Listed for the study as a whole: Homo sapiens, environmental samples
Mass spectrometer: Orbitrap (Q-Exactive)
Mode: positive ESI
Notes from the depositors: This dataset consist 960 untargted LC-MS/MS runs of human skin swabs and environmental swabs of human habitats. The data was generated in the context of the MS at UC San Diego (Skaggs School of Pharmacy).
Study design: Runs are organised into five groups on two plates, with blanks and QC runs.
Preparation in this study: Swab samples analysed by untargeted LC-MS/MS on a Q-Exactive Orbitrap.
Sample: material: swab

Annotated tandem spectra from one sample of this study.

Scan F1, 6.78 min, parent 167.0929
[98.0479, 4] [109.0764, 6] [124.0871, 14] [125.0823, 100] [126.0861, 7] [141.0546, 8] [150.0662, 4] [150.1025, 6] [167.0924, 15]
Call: C7H11N4O+; most likely C7H10N4O as [M+H]+. No structure assigned. Class: Organonitrogen compounds. Estimated probability 0.93.
Assigned peaks: 109.0764 = C6H9N2+; 124.0871 = C6H10N3+; 125.0823 = C5H9N4+; 150.0662 = C7H8N3O+; 167.0924 = precursor
Possible structures for C7H10N4O [M+H]+ (probability): CC(=O)Nc1nc(C)nc(C)n1 (in silico), p=0.06; CC(=O)Nc1nnc(C)c(C)n1 (in silico), p=0.05; N-[6-(methylamino)pyrimidin-4-yl]acetamide, CNc1cc(NC(C)=O)ncn1, p=0.04; none of these, p=0.85

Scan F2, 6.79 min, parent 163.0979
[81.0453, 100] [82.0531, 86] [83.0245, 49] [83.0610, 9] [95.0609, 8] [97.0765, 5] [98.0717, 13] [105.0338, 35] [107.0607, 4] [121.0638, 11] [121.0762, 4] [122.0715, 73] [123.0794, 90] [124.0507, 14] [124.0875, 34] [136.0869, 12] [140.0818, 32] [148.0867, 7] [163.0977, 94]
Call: The ion is C8H11N4+. Estimated probability 1.00.
Assigned peaks: 81.0453 = C4H5N2+; 83.0610 = C4H7N2+; 95.0609 = C5H7N2+; 97.0765 = C5H9N2+; 98.0717 = C4H8N3+; 107.0607 = C6H7N2+; 121.0638 = C6H7N3+•; 121.0762 = C7H9N2+; 122.0715 = C6H8N3+; 123.0794 = C6H9N3+•; 124.0875 = C6H10N3+; 136.0869 = C7H10N3+; 163.0977 = precursor

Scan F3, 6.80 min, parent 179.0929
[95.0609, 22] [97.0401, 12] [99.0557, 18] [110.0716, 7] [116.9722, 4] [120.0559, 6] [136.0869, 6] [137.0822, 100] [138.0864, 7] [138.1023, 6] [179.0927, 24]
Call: The ion is C8H11N4O+. Estimated probability 0.96.
Assigned peaks: 95.0609 = C5H7N2+; 97.0401 = C4H5N2O+; 99.0557 = C4H7N2O+; 110.0716 = C5H8N3+; 120.0559 = C6H6N3+; 136.0869 = C7H10N3+; 137.0822 = C6H9N4+; 179.0927 = precursor

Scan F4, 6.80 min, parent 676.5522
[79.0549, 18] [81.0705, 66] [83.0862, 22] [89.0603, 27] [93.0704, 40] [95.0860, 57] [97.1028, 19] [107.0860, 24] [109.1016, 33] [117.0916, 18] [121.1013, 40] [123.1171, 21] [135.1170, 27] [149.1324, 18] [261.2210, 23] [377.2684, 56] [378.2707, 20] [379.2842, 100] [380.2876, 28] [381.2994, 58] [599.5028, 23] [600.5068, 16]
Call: C41H74NO6+; most likely C41H70O6 as [M+NH4]+. No structure assigned. Class: Glycerolipids. Estimated probability 0.95.
Assigned peaks: 79.0549 = C6H7+; 81.0705 = C6H9+; 83.0862 = C6H11+; 93.0704 = C7H9+; 95.0860 = C7H11+; 107.0860 = C8H11+; 109.1016 = C8H13+; 117.0916 = C6H13O2+; 121.1013 = C9H13+; 123.1171 = C9H15+; 135.1170 = C10H15+; 149.1324 = C11H17+; 261.2210 = C18H29O+; 377.2684 = C23H37O4+; 379.2842 = C23H39O4+; 381.2994 = C23H41O4+; 599.5028 = C39H67O4+

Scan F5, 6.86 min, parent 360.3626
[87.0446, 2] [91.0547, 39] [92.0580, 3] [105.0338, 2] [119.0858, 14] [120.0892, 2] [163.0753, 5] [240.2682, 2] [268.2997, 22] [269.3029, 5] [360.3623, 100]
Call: The ion is C25H46N+. Class: Benzene and substituted derivatives. Estimated probability 0.99.
Assigned peaks: 91.0547 = C7H7+; 119.0858 = C9H11+; 240.2682 = C16H34N+; 268.2997 = C18H38N+; 360.3623 = precursor

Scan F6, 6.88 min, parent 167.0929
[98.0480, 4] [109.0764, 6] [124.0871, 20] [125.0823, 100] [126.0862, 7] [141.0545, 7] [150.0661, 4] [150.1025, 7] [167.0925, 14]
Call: The ion is C7H11N4O+. Class: Organonitrogen compounds. Estimated probability 0.98.
Assigned peaks: 109.0764 = C6H9N2+; 124.0871 = C6H10N3+; 125.0823 = C5H9N4+; 150.0661 = C7H8N3O+; 167.0925 = precursor

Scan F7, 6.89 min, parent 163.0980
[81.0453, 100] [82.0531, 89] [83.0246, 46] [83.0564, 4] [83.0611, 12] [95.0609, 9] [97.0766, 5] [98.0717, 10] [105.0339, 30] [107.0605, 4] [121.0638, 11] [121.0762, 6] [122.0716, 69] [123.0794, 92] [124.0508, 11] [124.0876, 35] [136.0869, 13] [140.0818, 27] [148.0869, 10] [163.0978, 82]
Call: The ion is C8H11N4+. Estimated probability 1.00.
Assigned peaks: 81.0453 = C4H5N2+; 83.0611 = C4H7N2+; 95.0609 = C5H7N2+; 97.0766 = C5H9N2+; 98.0717 = C4H8N3+; 107.0605 = C6H7N2+; 121.0638 = C6H7N3+•; 121.0762 = C7H9N2+; 122.0716 = C6H8N3+; 123.0794 = C6H9N3+•; 124.0876 = C6H10N3+; 136.0869 = C7H10N3+; 163.0978 = precursor

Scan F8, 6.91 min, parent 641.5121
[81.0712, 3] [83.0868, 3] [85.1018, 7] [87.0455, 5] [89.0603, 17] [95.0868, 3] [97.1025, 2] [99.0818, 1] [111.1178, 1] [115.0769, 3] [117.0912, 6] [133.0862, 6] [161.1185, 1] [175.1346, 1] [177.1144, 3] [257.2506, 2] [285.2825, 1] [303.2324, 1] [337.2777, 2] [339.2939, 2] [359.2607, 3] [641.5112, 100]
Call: Tentative composition C39H70NaO5+.
Assigned peaks: 85.1018 = C6H13+; 111.1178 = C8H15+; 117.0912 = C6H13O2+; 303.2324 = C20H31O2+; 641.5112 = precursor

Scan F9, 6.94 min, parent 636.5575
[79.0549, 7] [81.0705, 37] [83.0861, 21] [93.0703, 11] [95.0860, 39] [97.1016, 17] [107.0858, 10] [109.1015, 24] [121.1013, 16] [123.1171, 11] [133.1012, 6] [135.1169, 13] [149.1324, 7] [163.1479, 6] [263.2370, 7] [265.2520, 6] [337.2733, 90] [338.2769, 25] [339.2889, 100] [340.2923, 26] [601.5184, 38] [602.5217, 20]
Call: DG 18:1_18:2, C39H70O5, [M+NH4]+; diacylglycerol by its class-specific fragments. Chain lengths come from the fragments; sn-positions and double-bond positions are open.
Assigned peaks: 79.0549 = C6H7+; 81.0705 = C6H9+; 83.0861 = C6H11+; 93.0703 = C7H9+; 95.0860 = C7H11+; 97.1016 = C7H13+; 107.0858 = C8H11+; 109.1015 = C8H13+; 121.1013 = C9H13+; 123.1171 = C9H15+; 135.1169 = C10H15+; 149.1324 = C11H17+; 163.1479 = C12H19+; 263.2370 = C18H31O+; 265.2520 = C18H33O+; 337.2733 = C21H37O3+; 339.2889 = C21H39O3+; 601.5184 = C39H69O4+

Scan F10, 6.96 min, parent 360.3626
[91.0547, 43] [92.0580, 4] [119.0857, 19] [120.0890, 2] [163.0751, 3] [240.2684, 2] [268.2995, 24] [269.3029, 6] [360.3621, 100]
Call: The ion is C25H46N+. Class: Benzene and substituted derivatives. Estimated probability 0.99.
Assigned peaks: 91.0547 = C7H7+; 119.0857 = C9H11+; 240.2684 = C16H34N+; 268.2995 = C18H38N+; 360.3621 = precursor

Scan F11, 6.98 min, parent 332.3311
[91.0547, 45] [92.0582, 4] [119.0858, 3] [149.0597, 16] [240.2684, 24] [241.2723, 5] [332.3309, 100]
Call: The ion is C23H42N+. Class: Benzene and substituted derivatives. Estimated probability 1.00.
Assigned peaks: 91.0547 = C7H7+; 119.0858 = C9H11+; 240.2684 = C16H34N+; 332.3309 = precursor

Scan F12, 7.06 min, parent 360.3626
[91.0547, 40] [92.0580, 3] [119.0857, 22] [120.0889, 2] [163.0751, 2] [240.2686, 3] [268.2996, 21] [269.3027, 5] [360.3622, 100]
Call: The ion is C25H46N+. Class: Benzene and substituted derivatives. Estimated probability 0.99.
Assigned peaks: 91.0547 = C7H7+; 119.0857 = C9H11+; 240.2686 = C16H34N+; 268.2996 = C18H38N+; 360.3622 = precursor
